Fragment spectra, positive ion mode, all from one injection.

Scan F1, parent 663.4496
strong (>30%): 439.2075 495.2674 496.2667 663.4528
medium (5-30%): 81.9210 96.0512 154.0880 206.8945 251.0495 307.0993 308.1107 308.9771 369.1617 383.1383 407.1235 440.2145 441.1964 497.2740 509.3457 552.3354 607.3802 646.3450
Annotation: Ion C42H64O4P+, likely [M+H]+ of C42H63O4P; structure open. Class: Organic phosphoric acids and derivatives. Confidence 0.92. Observed at 1385 s.
Ranked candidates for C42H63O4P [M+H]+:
Tris(2,4-di-tert-butylphenyl)phosphate, CC(C)(C)c1ccc(OP(=O)(Oc2ccc(C(C)(C)C)cc2C(C)(C)C)Oc2ccc(C(C)(C)C)cc2C(C)(C)C)c(C(C)(C)C)c1 22%
tris(2,6-ditert-butylphenyl) phosphate, CC(C)(C)c1cccc(C(C)(C)C)c1OP(=O)(Oc1c(C(C)(C)C)cccc1C(C)(C)C)Oc1c(C(C)(C)C)cccc1C(C)(C)C 4%
tris(2,3-ditert-butylphenyl) phosphate, CC(C)(C)c1cccc(OP(=O)(Oc2cccc(C(C)(C)C)c2C(C)(C)C)Oc2cccc(C(C)(C)C)c2C(C)(C)C)c1C(C)(C)C 3%
tris(2,5-ditert-butylphenyl) phosphate, CC(C)(C)c1ccc(C(C)(C)C)c(OP(=O)(Oc2cc(C(C)(C)C)ccc2C(C)(C)C)Oc2cc(C(C)(C)C)ccc2C(C)(C)C)c1 3%
none of these 68%
Peaks:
369.1617 C22H26O3P+
383.1383 C22H24O4P+
495.2674 C30H40O4P+
552.3354 C34H49O4P+•
663.4528 C42H64O4P+ precursor

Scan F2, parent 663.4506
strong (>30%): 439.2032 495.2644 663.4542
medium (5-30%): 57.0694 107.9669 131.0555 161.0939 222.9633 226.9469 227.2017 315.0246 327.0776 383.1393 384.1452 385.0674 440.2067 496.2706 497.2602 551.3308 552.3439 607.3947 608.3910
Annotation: Formula C42H63O4P, ion [M+H]+. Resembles Tris(2,4-di-tert-butylphenyl)phosphate (CC(C)(C)c1ccc(OP(=O)(Oc2ccc(C(C)(C)C)cc2C(C)(C)C)Oc2ccc(C(C)(C)C)cc2C(C)(C)C)c(C(C)(C)C)c1) but not peak for peak; possibly an isomer. Class: Organic acids and derivatives > Organic phosphoric acids and derivatives. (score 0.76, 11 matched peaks). Observed at 1386 s.
Peaks:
383.1393 C22H24O4P+
439.2032 C26H32O4P+
495.2644 C30H40O4P+
551.3308 C34H48O4P+
607.3947 C38H56O4P+
663.4542 C42H64O4P+ precursor

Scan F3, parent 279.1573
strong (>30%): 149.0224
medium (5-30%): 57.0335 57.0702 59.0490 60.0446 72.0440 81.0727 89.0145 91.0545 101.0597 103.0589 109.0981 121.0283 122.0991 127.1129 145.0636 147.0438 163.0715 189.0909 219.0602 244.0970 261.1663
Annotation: Ion C16H23O4+, likely [M+H]+ of C16H22O4; structure open. Class: Benzene and substituted derivatives. Confidence 0.91. Observed at 1389 s.
Ranked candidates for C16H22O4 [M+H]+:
Dibutyl phthalate, CCCCOC(=O)c1ccccc1C(=O)OCCCC 11%
Diisobutyl phthalate, CC(C)COC(=O)c1ccccc1C(=O)OCC(C)C 7%
Octyl hydrogen phthalate, CCCCCCCCOC(=O)c1ccccc1C(=O)O 6%
none of these 76%
Peaks:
57.0335 C3H5O+
57.0702 C4H9+
59.0490 C3H7O+
91.0545 C7H7+
101.0597 C5H9O2+
121.0283 C7H5O2+
145.0636 C10H9O+
147.0438 C9H7O2+
149.0224 C8H5O3+
189.0909 C12H13O2+

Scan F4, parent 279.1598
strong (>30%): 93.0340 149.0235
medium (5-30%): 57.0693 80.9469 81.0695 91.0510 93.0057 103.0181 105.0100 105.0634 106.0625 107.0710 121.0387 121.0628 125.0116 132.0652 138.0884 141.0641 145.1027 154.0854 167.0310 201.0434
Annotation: Ion C16H23O4+, likely [M+H]+ of C16H22O4; structure open. Class: Benzene and substituted derivatives. Confidence 0.90. Observed at 1389 s.
Ranked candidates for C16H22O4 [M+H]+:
Octyl hydrogen phthalate, CCCCCCCCOC(=O)c1ccccc1C(=O)O 8%
Diisobutyl phthalate, CC(C)COC(=O)c1ccccc1C(=O)OCC(C)C 5%
Dibutyl phthalate, CCCCOC(=O)c1ccccc1C(=O)OCCCC 3%
none of these 84%
Peaks:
57.0693 C4H9+
81.0695 C6H9+
93.0340 C6H5O+
107.0710 C4H11O3+
149.0235 C8H5O3+

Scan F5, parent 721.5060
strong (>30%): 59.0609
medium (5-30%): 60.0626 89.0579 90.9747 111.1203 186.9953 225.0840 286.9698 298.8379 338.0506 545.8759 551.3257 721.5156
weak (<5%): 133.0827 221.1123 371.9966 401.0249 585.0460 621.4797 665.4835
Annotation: No annotation. Observed at 1391 s.

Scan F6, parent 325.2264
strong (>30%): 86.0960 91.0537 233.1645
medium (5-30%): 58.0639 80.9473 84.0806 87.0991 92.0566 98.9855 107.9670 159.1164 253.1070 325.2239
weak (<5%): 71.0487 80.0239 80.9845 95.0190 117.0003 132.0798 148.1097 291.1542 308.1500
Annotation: Formula C21H29N2O, ion [M]+. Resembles Denatonium (CC[N+](CC)(CC(=O)Nc1c(C)cccc1C)Cc1ccccc1) but not peak for peak; possibly an isomer. Class: Organic acids and derivatives / Carboxylic acids and derivatives. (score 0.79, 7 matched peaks). Observed at 1394 s.
Peaks:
58.0639 C3H8N+
84.0806 C5H10N+
86.0960 C5H12N+
91.0537 C7H7+
233.1645 C14H21N2O+
325.2239 C21H29N2O+ precursor

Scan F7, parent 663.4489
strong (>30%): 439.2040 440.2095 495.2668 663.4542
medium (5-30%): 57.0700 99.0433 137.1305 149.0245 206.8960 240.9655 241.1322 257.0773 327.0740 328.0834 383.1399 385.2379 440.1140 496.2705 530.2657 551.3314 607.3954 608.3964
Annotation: C42H63O4P, [M+H]+: Tris(2,4-di-tert-butylphenyl)phosphate or an isomer (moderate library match). CC(C)(C)c1ccc(OP(=O)(Oc2ccc(C(C)(C)C)cc2C(C)(C)C)Oc2ccc(C(C)(C)C)cc2C(C)(C)C)c(C(C)(C)C)c1. Class: Organic acids and derivatives > Organic phosphoric acids and derivatives. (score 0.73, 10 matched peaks). Observed at 1398 s.
Peaks:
383.1399 C22H24O4P+
439.2040 C26H32O4P+
440.2095 C26H33O4P+•
495.2668 C30H40O4P+
551.3314 C34H48O4P+
608.3964 C38H57O4P+•
663.4542 C42H64O4P+ precursor

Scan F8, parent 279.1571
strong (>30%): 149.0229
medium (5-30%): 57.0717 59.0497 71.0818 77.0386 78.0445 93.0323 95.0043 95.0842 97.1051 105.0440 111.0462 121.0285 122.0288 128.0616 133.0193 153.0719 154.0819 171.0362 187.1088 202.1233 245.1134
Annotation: Ion C16H23O4+, likely [M+H]+ of C16H22O4; structure open. Class: Benzene and substituted derivatives. Confidence 0.95. Observed at 1401 s.
Ranked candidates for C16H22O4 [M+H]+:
Octyl hydrogen phthalate, CCCCCCCCOC(=O)c1ccccc1C(=O)O 25%
Diisobutyl phthalate, CC(C)COC(=O)c1ccccc1C(=O)OCC(C)C 7%
Dibutyl phthalate, CCCCOC(=O)c1ccccc1C(=O)OCCCC 5%
2-(2-methylheptoxycarbonyl)benzoic acid, CCCCCC(C)COC(=O)c1ccccc1C(=O)O 4%
none of these 59%
Peaks:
59.0497 C3H7O+
77.0386 C6H5+
93.0323 C6H5O+
95.0842 C7H11+
121.0285 C7H5O2+
149.0229 C8H5O3+

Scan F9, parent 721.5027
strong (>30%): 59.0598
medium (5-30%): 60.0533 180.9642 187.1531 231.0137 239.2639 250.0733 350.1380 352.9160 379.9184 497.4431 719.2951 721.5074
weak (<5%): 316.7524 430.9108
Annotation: Unassigned. Observed at 1408 s.

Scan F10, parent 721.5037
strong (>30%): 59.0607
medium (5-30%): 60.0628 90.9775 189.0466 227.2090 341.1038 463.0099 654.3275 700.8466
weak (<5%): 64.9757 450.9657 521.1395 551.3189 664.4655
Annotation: No confident match or formula. Observed at 1423 s.

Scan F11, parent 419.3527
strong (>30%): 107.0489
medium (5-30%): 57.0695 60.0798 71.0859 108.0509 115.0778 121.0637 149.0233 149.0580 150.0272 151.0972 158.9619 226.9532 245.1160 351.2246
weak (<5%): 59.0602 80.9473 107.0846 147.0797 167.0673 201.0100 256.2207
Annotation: Ion C27H47O3+, likely [M+H]+ of C27H46O3; structure open. Class: Fatty Acyls. Confidence 0.95. Observed at 1430 s.
Ranked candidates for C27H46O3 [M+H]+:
octadecyl 3-(4-hydroxyphenyl)propanoate, CCCCCCCCCCCCCCCCCCOC(=O)CCc1ccc(O)cc1 24%
none of these 76%
Peaks:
57.0695 C4H9+
71.0859 C5H11+
107.0489 C7H7O+
107.0846 C8H11+
121.0637 C8H9O+
147.0797 C10H11O+

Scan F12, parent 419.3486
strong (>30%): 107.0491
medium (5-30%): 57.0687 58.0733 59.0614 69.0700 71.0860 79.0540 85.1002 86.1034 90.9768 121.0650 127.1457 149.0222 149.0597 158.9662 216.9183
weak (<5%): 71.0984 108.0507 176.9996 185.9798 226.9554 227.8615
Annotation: Ion C27H47O3+, likely [M+H]+ of C27H46O3; structure open. Confidence 0.96. Observed at 1442 s.
Ranked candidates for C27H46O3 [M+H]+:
octadecyl 3-(4-hydroxyphenyl)propanoate, CCCCCCCCCCCCCCCCCCOC(=O)CCc1ccc(O)cc1 34%
3-(4-octadecoxyphenyl)propanoic acid, CCCCCCCCCCCCCCCCCCOc1ccc(CCC(=O)O)cc1 4%
none of these 62%
Peaks:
57.0687 C4H9+
69.0700 C5H9+
71.0860 C5H11+
79.0540 C6H7+
85.1002 C6H13+
107.0491 C7H7O+
121.0650 C8H9O+
149.0597 C9H9O2+

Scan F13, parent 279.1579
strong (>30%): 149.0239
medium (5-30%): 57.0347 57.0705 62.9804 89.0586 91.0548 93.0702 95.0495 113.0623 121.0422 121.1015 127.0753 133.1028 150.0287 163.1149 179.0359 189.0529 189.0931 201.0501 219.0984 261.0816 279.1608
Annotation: Ion C16H23O4+, likely [M+H]+ of C16H22O4; structure open. Class: Benzene and substituted derivatives. Confidence 0.91. Observed at 1447 s.
Ranked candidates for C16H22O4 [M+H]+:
Dibutyl phthalate, CCCCOC(=O)c1ccccc1C(=O)OCCCC 7%
Octyl hydrogen phthalate, CCCCCCCCOC(=O)c1ccccc1C(=O)O 6%
Diisobutyl phthalate, CC(C)COC(=O)c1ccccc1C(=O)OCC(C)C 4%
none of these 83%
Peaks:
57.0705 C4H9+
91.0548 C7H7+
93.0702 C7H9+
95.0495 C6H7O+
121.1015 C9H13+
127.0753 C7H11O2+
149.0239 C8H5O3+
279.1608 C16H23O4+ precursor

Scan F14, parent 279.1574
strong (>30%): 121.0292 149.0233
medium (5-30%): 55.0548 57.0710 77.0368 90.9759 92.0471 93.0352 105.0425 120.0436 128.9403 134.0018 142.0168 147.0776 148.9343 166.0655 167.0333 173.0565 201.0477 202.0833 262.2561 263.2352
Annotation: Ion C16H23O4+, likely [M+H]+ of C16H22O4; structure open. Class: Benzene and substituted derivatives. Confidence 0.99. Observed at 1453 s.
Ranked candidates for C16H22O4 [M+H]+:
Dibutyl phthalate, CCCCOC(=O)c1ccccc1C(=O)OCCCC 10%
Diisobutyl phthalate, CC(C)COC(=O)c1ccccc1C(=O)OCC(C)C 8%
2-(2-methylheptoxycarbonyl)benzoic acid, CCCCCC(C)COC(=O)c1ccccc1C(=O)O 5%
Octyl hydrogen phthalate, CCCCCCCCOC(=O)c1ccccc1C(=O)O 4%
Butyl isobutyl phthalate, CCCCOC(=O)c1ccccc1C(=O)OCC(C)C 4%
none of these 69%
Peaks:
55.0548 C4H7+
57.0710 C4H9+
121.0292 C7H5O2+
149.0233 C8H5O3+
167.0333 C8H7O4+

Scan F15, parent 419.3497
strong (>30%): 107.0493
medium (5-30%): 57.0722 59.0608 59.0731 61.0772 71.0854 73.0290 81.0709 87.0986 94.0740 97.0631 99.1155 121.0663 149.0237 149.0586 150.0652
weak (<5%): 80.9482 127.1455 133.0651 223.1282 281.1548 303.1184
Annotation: Ion C27H47O3+, likely [M+H]+ of C27H46O3; structure open. Confidence 0.94. Observed at 1457 s.
Ranked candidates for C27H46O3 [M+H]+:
octadecyl 3-(4-hydroxyphenyl)propanoate, CCCCCCCCCCCCCCCCCCOC(=O)CCc1ccc(O)cc1 34%
3-(4-octadecoxyphenyl)propanoic acid, CCCCCCCCCCCCCCCCCCOc1ccc(CCC(=O)O)cc1 4%
none of these 62%
Peaks:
71.0854 C5H11+
73.0290 C3H5O2+
81.0709 C6H9+
99.1155 C7H15+
107.0493 C7H7O+
149.0586 C9H9O2+

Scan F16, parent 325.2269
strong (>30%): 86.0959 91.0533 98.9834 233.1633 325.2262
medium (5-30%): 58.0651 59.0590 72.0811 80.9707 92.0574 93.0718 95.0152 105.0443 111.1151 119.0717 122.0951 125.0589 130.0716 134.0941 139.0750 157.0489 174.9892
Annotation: Composition C21H29N2O+; not identified further. Class: Carboxylic acids and derivatives. Confidence 1.00. Observed at 1459 s.
Peaks:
58.0651 C3H8N+
59.0590 C2H7N2+
72.0811 C4H10N+
86.0959 C5H12N+
91.0533 C7H7+
105.0443 C6H5N2+
119.0717 C8H9N+•
122.0951 C8H12N+
233.1633 C14H21N2O+
325.2262 C21H29N2O+ precursor

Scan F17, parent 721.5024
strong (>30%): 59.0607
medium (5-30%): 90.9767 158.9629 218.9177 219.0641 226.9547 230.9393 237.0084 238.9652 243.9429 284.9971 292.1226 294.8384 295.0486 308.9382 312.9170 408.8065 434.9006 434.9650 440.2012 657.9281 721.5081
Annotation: No annotation. Observed at 1474 s.

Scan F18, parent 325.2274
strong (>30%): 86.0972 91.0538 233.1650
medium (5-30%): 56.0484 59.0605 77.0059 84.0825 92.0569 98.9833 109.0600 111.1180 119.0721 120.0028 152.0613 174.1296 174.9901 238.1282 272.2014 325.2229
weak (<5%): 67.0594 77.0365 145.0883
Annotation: Tentative: Denatonium (C21H29N2O, [M]+), CC[N+](CC)(CC(=O)Nc1c(C)cccc1C)Cc1ccccc1, or a close isomer. (Organic acids and derivatives / Carboxylic acids and derivatives). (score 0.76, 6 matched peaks). Observed at 1485 s.
Peaks:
56.0484 C3H6N+
86.0972 C5H12N+
91.0538 C7H7+
233.1650 C14H21N2O+

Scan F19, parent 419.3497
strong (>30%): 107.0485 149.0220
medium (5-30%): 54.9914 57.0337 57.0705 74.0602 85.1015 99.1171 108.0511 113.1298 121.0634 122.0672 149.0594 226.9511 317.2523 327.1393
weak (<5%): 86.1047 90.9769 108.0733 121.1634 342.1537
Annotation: Ion C27H47O3+, likely [M+H]+ of C27H46O3; structure open. Confidence 0.95. Observed at 1499 s.
Ranked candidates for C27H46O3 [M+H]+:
octadecyl 3-(4-hydroxyphenyl)propanoate, CCCCCCCCCCCCCCCCCCOC(=O)CCc1ccc(O)cc1 54%
3-(4-octadecoxyphenyl)propanoic acid, CCCCCCCCCCCCCCCCCCOc1ccc(CCC(=O)O)cc1 5%
none of these 41%
Peaks:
57.0337 C3H5O+
57.0705 C4H9+
85.1015 C6H13+
99.1171 C7H15+
107.0485 C7H7O+
121.0634 C8H9O+
149.0594 C9H9O2+

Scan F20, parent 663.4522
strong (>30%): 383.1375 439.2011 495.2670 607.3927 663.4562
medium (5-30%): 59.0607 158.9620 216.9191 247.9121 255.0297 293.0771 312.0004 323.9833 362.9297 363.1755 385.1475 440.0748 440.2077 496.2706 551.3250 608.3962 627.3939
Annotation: Ion C42H64O4P+, likely [M+H]+ of C42H63O4P; structure open. Class: Organic phosphoric acids and derivatives. Confidence 0.90. Observed at 1503 s.
Ranked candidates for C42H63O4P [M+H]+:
Tris(2,4-di-tert-butylphenyl)phosphate, CC(C)(C)c1ccc(OP(=O)(Oc2ccc(C(C)(C)C)cc2C(C)(C)C)Oc2ccc(C(C)(C)C)cc2C(C)(C)C)c(C(C)(C)C)c1 32%
CC(C)(C)c1cc(OP(=O)(Oc2ccc(C(C)(C)C)cc2C(C)(C)C)Oc2ccc(C(C)(C)C)cc2C(C)(C)C)cc(C(C)(C)C)c1 5%
tris(2,5-ditert-butylphenyl) phosphate, CC(C)(C)c1ccc(C(C)(C)C)c(OP(=O)(Oc2cc(C(C)(C)C)ccc2C(C)(C)C)Oc2cc(C(C)(C)C)ccc2C(C)(C)C)c1 3%
none of these 60%
Peaks:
363.1755 C27H23O+
383.1375 C22H24O4P+
439.2011 C26H32O4P+
440.2077 C26H33O4P+•
495.2670 C30H40O4P+
551.3250 C34H48O4P+
607.3927 C38H56O4P+
663.4562 C42H64O4P+ precursor

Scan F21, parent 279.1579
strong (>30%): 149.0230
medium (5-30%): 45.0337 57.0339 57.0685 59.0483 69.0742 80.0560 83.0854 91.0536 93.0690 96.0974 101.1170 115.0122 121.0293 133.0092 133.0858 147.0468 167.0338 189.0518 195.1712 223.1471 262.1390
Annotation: Ion C16H23O4+, likely [M+H]+ of C16H22O4; structure open. Class: Benzene and substituted derivatives. Confidence 0.90. Observed at 1506 s.
Ranked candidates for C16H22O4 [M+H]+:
Dibutyl phthalate, CCCCOC(=O)c1ccccc1C(=O)OCCCC 11%
Diisobutyl phthalate, CC(C)COC(=O)c1ccccc1C(=O)OCC(C)C 6%
Octyl hydrogen phthalate, CCCCCCCCOC(=O)c1ccccc1C(=O)O 4%
none of these 79%
Peaks:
45.0337 C2H5O+
57.0339 C3H5O+
59.0483 C3H7O+
83.0854 C6H11+
91.0536 C7H7+
93.0690 C7H9+
121.0293 C7H5O2+
149.0230 C8H5O3+
167.0338 C8H7O4+

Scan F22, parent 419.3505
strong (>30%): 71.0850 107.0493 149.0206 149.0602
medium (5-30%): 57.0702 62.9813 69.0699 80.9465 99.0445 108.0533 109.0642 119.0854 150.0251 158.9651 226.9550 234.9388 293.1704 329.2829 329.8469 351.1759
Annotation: Composition C27H47O3+; not identified further. Confidence 0.94. Observed at 1509 s.
Ranked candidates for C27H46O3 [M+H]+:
octadecyl 3-(4-hydroxyphenyl)propanoate, CCCCCCCCCCCCCCCCCCOC(=O)CCc1ccc(O)cc1 24%
3-(4-hydroxyphenyl)propyl octadecanoate, CCCCCCCCCCCCCCCCCC(=O)OCCCc1ccc(O)cc1 4%
none of these 72%
Peaks:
57.0702 C4H9+
69.0699 C5H9+
71.0850 C5H11+
99.0445 C5H7O2+
107.0493 C7H7O+
109.0642 C7H9O+
119.0854 C9H11+
149.0602 C9H9O2+
329.2829 C23H37O+

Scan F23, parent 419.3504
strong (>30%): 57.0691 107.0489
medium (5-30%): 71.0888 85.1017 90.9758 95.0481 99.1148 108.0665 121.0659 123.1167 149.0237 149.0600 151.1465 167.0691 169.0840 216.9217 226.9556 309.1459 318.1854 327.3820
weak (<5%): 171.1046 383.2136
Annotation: Ion C27H47O3+, likely [M+H]+ of C27H46O3; structure open. Confidence 0.95. Observed at 1511 s.
Ranked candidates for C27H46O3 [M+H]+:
octadecyl 3-(4-hydroxyphenyl)propanoate, CCCCCCCCCCCCCCCCCCOC(=O)CCc1ccc(O)cc1 34%
3-(4-octadecoxyphenyl)propanoic acid, CCCCCCCCCCCCCCCCCCOc1ccc(CCC(=O)O)cc1 4%
none of these 62%
Peaks:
57.0691 C4H9+
85.1017 C6H13+
95.0481 C6H7O+
107.0489 C7H7O+
123.1167 C9H15+
149.0600 C9H9O2+
167.0691 C9H11O3+

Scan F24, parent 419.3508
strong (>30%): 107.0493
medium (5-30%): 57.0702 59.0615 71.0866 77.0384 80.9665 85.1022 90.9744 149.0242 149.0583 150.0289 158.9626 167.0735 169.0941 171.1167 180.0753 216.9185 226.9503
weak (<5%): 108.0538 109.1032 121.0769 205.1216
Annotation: Ion C27H47O3+, likely [M+H]+ of C27H46O3; structure open. Confidence 0.96. Observed at 1516 s.
Ranked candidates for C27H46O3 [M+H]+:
octadecyl 3-(4-hydroxyphenyl)propanoate, CCCCCCCCCCCCCCCCCCOC(=O)CCc1ccc(O)cc1 34%
3-(4-octadecoxyphenyl)propanoic acid, CCCCCCCCCCCCCCCCCCOc1ccc(CCC(=O)O)cc1 4%
none of these 62%
Peaks:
57.0702 C4H9+
71.0866 C5H11+
77.0384 C6H5+
85.1022 C6H13+
107.0493 C7H7O+
149.0583 C9H9O2+
171.1167 C13H15+
205.1216 C13H17O2+

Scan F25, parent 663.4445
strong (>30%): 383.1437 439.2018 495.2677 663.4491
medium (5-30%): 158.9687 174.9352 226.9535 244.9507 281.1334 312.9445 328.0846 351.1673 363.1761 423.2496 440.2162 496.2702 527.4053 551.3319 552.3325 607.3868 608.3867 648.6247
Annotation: Unassigned. Observed at 1516 s.

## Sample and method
Sample origin: Nepenthes x ventrata
MS platform: Bruker Daltonics maXis series
Study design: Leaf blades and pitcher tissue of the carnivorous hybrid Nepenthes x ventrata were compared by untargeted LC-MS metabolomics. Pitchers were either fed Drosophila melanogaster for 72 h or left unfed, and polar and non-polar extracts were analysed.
Extract: non-polar (MTBE)
Method: diluted 1:10 injection, positive mode
Material: leaf blade
Time: 72 h
Treatment: fed Drosophila melanogaster
Project: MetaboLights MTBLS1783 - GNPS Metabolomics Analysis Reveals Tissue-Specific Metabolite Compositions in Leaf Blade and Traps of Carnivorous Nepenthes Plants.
